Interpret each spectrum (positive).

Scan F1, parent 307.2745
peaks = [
    (307.2742, 487, "C19H35N2O+ (precursor)"),
    (290.2475, 115, "C19H32NO+ loss of NH3"),
    (101.1072, 47, "C5H13N2+"),
    (84.0808, 454, "C5H10N+"),
    (72.0810, 1000, "C4H10N+")
]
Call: Likely formula C19H34N2O ([M+H]+, ion C19H35N2O+). Confidence 0.82. RT 3.2 min.
Possible structures for C19H34N2O [M+H]+ (probability): CC(C)=CCCC(C)=CCCC(C)=CC(=O)NCCCCN (in silico) (0.12); none of these (0.88)

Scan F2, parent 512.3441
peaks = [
    (397.2806, 70, "C20H37N4O4+"),
    (369.2855, 52, "C19H37N4O3+"),
    (284.1967, 700, "C14H26N3O3+"),
    (239.1752, 145, "C13H23N2O2+"),
    (229.1545, 116, "C11H21N2O3+"),
    (227.1753, 59, "C12H23N2O2+"),
    (211.1803, 31),
    (199.1804, 91, "C11H23N2O+"),
    (171.1127, 768, "C8H15N2O2+"),
    (143.1178, 396, "C7H15N2O+"),
    (129.1019, 28),
    (127.0322, 23),
    (120.0807, 41, "C8H10N+"),
    (116.0705, 274, "C5H10NO2+"),
    (86.0964, 1000, "C5H12N+"),
    (84.0808, 38),
    (72.0810, 151, "C4H10N+"),
    (70.0654, 124, "C4H8N+")
]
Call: Likely formula C25H45N5O6 ([M+H]+, ion C25H46N5O6+). Confidence 0.99. RT 3.2 min.

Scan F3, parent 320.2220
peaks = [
    (320.2217, 729, "C19H30NO3+ (precursor)"),
    (302.2112, 29),
    (278.1130, 24),
    (194.1535, 27),
    (157.1013, 35),
    (152.0565, 71),
    (147.1170, 25),
    (145.1005, 23),
    (133.1012, 37),
    (131.0852, 30),
    (128.1068, 1000, "C7H14NO+"),
    (127.0324, 26),
    (120.0806, 23),
    (119.0855, 24),
    (110.0965, 54, "C7H12N+"),
    (107.0854, 26),
    (105.0698, 69, "C8H9+"),
    (95.0853, 29),
    (95.0491, 23),
    (93.0697, 43, "C7H9+"),
    (91.0541, 45, "C7H7+"),
    (86.0964, 34),
    (81.0698, 34),
    (76.0394, 26),
    (72.0810, 31),
    (70.0655, 50, "C4H8N+"),
    (69.0700, 35),
    (67.0545, 25)
]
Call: Composition C19H30NO3+; not identified further. Confidence 1.00. RT 3.3 min.

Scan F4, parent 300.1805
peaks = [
    (300.1805, 1000, "C15H26NO5+ (precursor)"),
    (282.1699, 314, "C15H24NO4+ loss of H2O"),
    (256.1538, 157, "C13H22NO4+ loss of C2H4O"),
    (254.1751, 133, "C14H24NO3+ loss of CH2O2"),
    (250.1446, 116),
    (224.1281, 718, "C12H18NO3+ loss of C3H8O2"),
    (206.1173, 134, "C12H16NO2+ loss of C3H10O3"),
    (200.0916, 510, "C9H14NO4+"),
    (185.0709, 98),
    (174.0411, 154),
    (173.0375, 182),
    (170.0808, 124, "C8H12NO3+"),
    (136.0619, 106),
    (130.0500, 217, "C5H8NO3+"),
    (129.1022, 149),
    (127.0324, 159),
    (124.0756, 113, "C7H10NO+"),
    (121.0648, 100, "C8H9O+"),
    (118.0494, 111, "C4H8NO3+"),
    (105.0698, 209, "C8H9+"),
    (95.0852, 115, "C7H11+"),
    (93.0697, 194, "C7H9+"),
    (86.0965, 594, "C5H12N+"),
    (84.0807, 141, "C5H10N+"),
    (81.0700, 146, "C6H9+"),
    (72.0808, 152, "C4H10N+"),
    (70.0653, 437, "C4H8N+"),
    (69.0702, 107, "C5H9+")
]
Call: Composition C15H26NO5+; not identified further. Confidence 0.98. RT 3.3 min.

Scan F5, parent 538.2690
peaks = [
    (373.1910, 89),
    (279.1698, 101, "C15H23N2O3+"),
    (260.1061, 699),
    (243.0795, 176),
    (202.0647, 80),
    (199.1802, 43, "C11H23N2O+"),
    (197.1281, 47, "C10H17N2O2+"),
    (184.0731, 45),
    (183.1489, 40),
    (166.0856, 82, "C9H12NO2+"),
    (155.0817, 43, "C7H11N2O2+"),
    (149.0742, 431, "C5H13N2OS+"),
    (129.1021, 134, "C6H13N2O+"),
    (127.0322, 53, "C5H7N2S+"),
    (120.0806, 321, "C8H10N+"),
    (110.0714, 52, "C5H8N3+"),
    (104.0527, 1000, "C4H10NS+"),
    (101.0708, 39),
    (87.0999, 39),
    (86.0964, 986, "C5H12N+"),
    (84.0809, 135, "C5H10N+"),
    (84.0445, 78, "C4H6NO+"),
    (74.0602, 57, "C3H8NO+"),
    (72.0810, 252, "C4H10N+"),
    (70.0654, 750, "C4H8N+"),
    (69.0702, 45, "C5H9+"),
    (61.0110, 52, "C2H5S+"),
    (56.0499, 216, "C3H6N+")
]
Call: Likely formula C25H39N5O6S ([M+H]+, ion C25H40N5O6S+). Likely class: Polypeptides. Confidence 0.98. RT 3.3 min.

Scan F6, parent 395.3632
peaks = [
    (395.3631, 1000, "C24H47N2O2+ (precursor)"),
    (378.3355, 61, "C24H44NO2+ loss of NH3"),
    (324.2896, 231, "C20H38NO2+ loss of C4H9N"),
    (157.1699, 211, "C9H21N2+"),
    (153.1274, 216, "C10H17O+"),
    (140.1433, 242, "C9H18N+"),
    (138.1277, 42, "C9H16N+"),
    (137.0457, 38),
    (135.1167, 275, "C10H15+"),
    (133.1009, 38),
    (127.0320, 48),
    (120.0807, 72, "C8H10N+"),
    (119.0854, 44, "C9H11+"),
    (109.1010, 42, "C8H13+"),
    (107.0854, 99, "C8H11+"),
    (105.0698, 35),
    (95.0854, 53, "C7H11+"),
    (93.0699, 117, "C7H9+"),
    (89.1074, 33),
    (86.0965, 177, "C5H12N+"),
    (84.0809, 122, "C5H10N+"),
    (81.0701, 142, "C6H9+"),
    (79.0544, 35),
    (72.0810, 980, "C4H10N+"),
    (71.0494, 102, "C4H7O+"),
    (70.0654, 163, "C4H8N+"),
    (69.0702, 149, "C5H9+"),
    (67.0545, 34)
]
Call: Best ion formula, uncertain: C24H47N2O2+. Confidence 0.53. RT 3.3 min.

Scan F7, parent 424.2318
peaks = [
    (424.2307, 588, "C22H34NO7+ (precursor)"),
    (406.2212, 105, "C22H32NO6+ loss of H2O"),
    (244.1182, 173, "C11H18NO5+"),
    (242.1390, 98, "C12H20NO4+"),
    (214.1070, 245, "C10H16NO4+"),
    (202.1072, 747, "C9H16NO4+"),
    (202.0647, 120, "C15H8N+"),
    (198.1123, 128, "C10H16NO3+"),
    (186.1124, 1000, "C9H16NO3+"),
    (156.1020, 165, "C8H14NO2+"),
    (146.0811, 479, "C6H12NO3+"),
    (142.0498, 136, "C6H8NO3+"),
    (140.1069, 550, "C8H14NO+"),
    (127.0326, 139),
    (120.0808, 99, "C8H10N+"),
    (111.0805, 443, "C7H11O+"),
    (109.0647, 226, "C7H9O+"),
    (105.0700, 93, "C8H9+"),
    (100.0757, 572, "C5H10NO+"),
    (93.0698, 157, "C7H9+"),
    (88.0394, 363, "C3H6NO2+"),
    (86.0965, 209, "C5H12N+"),
    (84.0810, 123, "C5H10N+"),
    (81.0701, 97, "C6H9+"),
    (76.0394, 116, "C2H6NO2+"),
    (72.0810, 133, "C4H10N+"),
    (70.0654, 244, "C4H8N+"),
    (60.0447, 100, "C2H6NO+")
]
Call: Ion C22H34NO7+; neutral C22H33NO7, RDBE 7; structure open. RT 3.3 min.

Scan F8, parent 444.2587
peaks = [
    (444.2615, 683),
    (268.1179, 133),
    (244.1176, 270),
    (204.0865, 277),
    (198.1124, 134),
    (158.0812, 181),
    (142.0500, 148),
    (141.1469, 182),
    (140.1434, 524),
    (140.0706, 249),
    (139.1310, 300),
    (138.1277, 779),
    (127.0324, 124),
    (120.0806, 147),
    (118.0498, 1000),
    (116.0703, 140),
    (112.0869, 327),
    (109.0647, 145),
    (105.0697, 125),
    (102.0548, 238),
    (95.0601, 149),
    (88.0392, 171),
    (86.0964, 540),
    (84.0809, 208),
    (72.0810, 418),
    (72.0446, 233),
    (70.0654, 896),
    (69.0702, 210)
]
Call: No annotation. RT 3.3 min.

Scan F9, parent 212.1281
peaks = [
    (212.1278, 228, "C11H18NO3+ (precursor)"),
    (170.1537, 50),
    (166.1225, 1000, "C10H16NO+ loss of CH2O2"),
    (155.1066, 28),
    (152.1432, 21),
    (138.1276, 49, "C9H16N+ loss of C2H2O3"),
    (124.0756, 247, "C7H10NO+ loss of C4H8O2"),
    (87.0997, 22),
    (86.0964, 25),
    (70.0654, 29)
]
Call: Likely formula C11H17NO3 ([M+H]+, ion C11H18NO3+). Likely class: Carboxylic acids and derivatives. Confidence 0.82. RT 3.4 min.
Possible structures for C11H17NO3 [M+H]+ (probability): 4-methyl-2-(pent-4-ynoylamino)pentanoic acid, C#CCCC(=O)NC(CC(C)C)C(=O)O (0.41); none of these (0.59)

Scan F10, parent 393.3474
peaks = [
    (393.3469, 885, "C24H45N2O2+ (precursor)"),
    (375.3365, 111, "C24H43N2O+ loss of H2O"),
    (322.2737, 129, "C20H36NO2+ loss of C4H9N"),
    (304.2628, 32),
    (219.1738, 44, "C15H23O+"),
    (201.1636, 29),
    (191.1791, 64, "C14H23+"),
    (177.1635, 152, "C13H21+"),
    (169.1696, 44, "C10H21N2+"),
    (157.1698, 399, "C9H21N2+"),
    (156.1382, 44, "C9H18NO+"),
    (140.1431, 268, "C9H18N+"),
    (138.1277, 52, "C9H16N+"),
    (137.0958, 43, "C9H13O+"),
    (137.0457, 38),
    (135.1166, 111, "C10H15+"),
    (121.1009, 122, "C9H13+"),
    (120.0807, 47, "C8H10N+"),
    (119.0852, 28),
    (109.1011, 184, "C8H13+"),
    (107.0855, 62, "C8H11+"),
    (95.0854, 74, "C7H11+"),
    (89.1075, 28),
    (86.0964, 128, "C5H12N+"),
    (84.0808, 132, "C5H10N+"),
    (72.0810, 1000, "C4H10N+"),
    (70.0653, 76, "C4H8N+"),
    (69.0701, 131, "C5H9+")
]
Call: Composition C24H45N2O2+; not identified further. Confidence 0.99. RT 3.4 min.

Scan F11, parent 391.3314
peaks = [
    (391.3311, 744, "C24H43N2O2+ (precursor)"),
    (373.3197, 118, "C24H41N2O+ loss of H2O"),
    (373.1971, 86),
    (302.2468, 48, "C20H32NO+ loss of C4H11NO"),
    (265.1041, 31),
    (169.1697, 748, "C10H21N2+"),
    (167.0886, 34),
    (166.0855, 37),
    (149.0226, 48),
    (140.1427, 60, "C9H18N+"),
    (138.1275, 627, "C9H16N+"),
    (137.0455, 49),
    (127.0321, 70),
    (123.0742, 83),
    (122.0711, 254),
    (120.0806, 94, "C8H10N+"),
    (117.0696, 31),
    (105.0697, 38),
    (100.1118, 82, "C6H14N+"),
    (98.0963, 214, "C6H12N+"),
    (86.0964, 512, "C5H12N+"),
    (84.0808, 1000, "C5H10N+"),
    (81.0698, 36),
    (79.0542, 39),
    (72.0810, 673, "C4H10N+"),
    (70.0654, 297, "C4H8N+"),
    (69.0701, 219, "C5H9+"),
    (67.0544, 33)
]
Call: Composition C24H43N2O2+; not identified further. Confidence 0.97. RT 3.4 min.

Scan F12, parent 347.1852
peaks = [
    (347.1855, 1000, "C20H27O5+ (precursor)"),
    (329.1741, 481, "C20H25O4+ loss of H2O"),
    (311.1639, 303, "C20H23O3+ loss of 2 H2O"),
    (203.1061, 421, "C13H15O2+"),
    (199.1115, 322, "C14H15O+"),
    (175.1110, 341, "C12H15O+"),
    (161.0957, 477, "C11H13O+"),
    (159.0802, 304, "C11H11O+"),
    (147.0803, 378, "C10H11O+"),
    (143.0851, 288, "C11H11+"),
    (137.0593, 351, "C8H9O2+"),
    (135.0802, 401, "C9H11O+"),
    (133.0645, 359, "C9H9O+"),
    (121.0646, 364, "C8H9O+"),
    (119.0855, 313, "C9H11+"),
    (111.0439, 328, "C6H7O2+"),
    (109.0646, 540, "C7H9O+"),
    (107.0490, 547, "C7H7O+"),
    (105.0697, 456, "C8H9+"),
    (97.0648, 368, "C6H9O+"),
    (95.0854, 298, "C7H11+"),
    (95.0490, 439, "C6H7O+"),
    (93.0698, 506, "C7H9+"),
    (91.0542, 399, "C7H7+"),
    (81.0699, 614, "C6H9+"),
    (79.0542, 471, "C6H7+"),
    (69.0701, 328, "C5H9+"),
    (67.0545, 318, "C5H7+")
]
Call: Composition C20H27O5+; not identified further. Confidence 1.00. RT 3.5 min.

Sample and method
Source given for the study: environmental samples
Mass spectrometer: Q Exactive
Method: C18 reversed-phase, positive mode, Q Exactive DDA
Project: Earth Microbiome Project - EMP500 - Metabolomics v2 - Q-Exactive
Repository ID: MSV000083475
